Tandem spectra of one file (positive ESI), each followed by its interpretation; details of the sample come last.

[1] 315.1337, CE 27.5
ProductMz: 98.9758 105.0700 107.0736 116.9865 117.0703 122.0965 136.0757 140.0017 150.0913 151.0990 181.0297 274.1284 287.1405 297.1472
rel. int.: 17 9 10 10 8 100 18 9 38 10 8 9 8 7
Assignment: Formula C17H18N2O4 ([M+H]+), rings plus double bonds: 10. No structure assigned.

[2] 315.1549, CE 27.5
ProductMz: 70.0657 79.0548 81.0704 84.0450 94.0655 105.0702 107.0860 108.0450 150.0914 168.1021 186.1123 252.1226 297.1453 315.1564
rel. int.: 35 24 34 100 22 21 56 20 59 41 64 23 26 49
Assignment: C14H23N2O6+; most likely C14H22N2O6 as [M+H]+. No structure assigned.

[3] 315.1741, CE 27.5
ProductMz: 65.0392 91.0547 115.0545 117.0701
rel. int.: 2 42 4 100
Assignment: Ion formula probably C23H23O+.

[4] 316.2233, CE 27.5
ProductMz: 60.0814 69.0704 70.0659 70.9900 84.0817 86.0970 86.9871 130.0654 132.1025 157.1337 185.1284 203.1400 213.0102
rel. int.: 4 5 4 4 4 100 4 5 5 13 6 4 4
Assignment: C15H30N3O4+; most likely C15H29N3O4 as [M+H]+. No structure assigned.
Candidates for C15H29N3O4 [M+H]+, with the chance of each: Leu-Ala-Leu, CC(C)CC(N)C(=O)NC(C)C(=O)NC(CC(C)C)C(=O)O (0.13); not listed (0.87)

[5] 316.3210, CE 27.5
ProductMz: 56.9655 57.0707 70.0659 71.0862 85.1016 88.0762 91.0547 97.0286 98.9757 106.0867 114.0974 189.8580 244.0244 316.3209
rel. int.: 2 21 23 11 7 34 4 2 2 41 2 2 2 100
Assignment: The ion is C19H42NO2+.

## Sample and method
Study organism: Physcomitrium patens
Acquired on: Q Exactive
Study: Reference metabolome of Physcomitrium patens, several tissues, redundant spectra removed
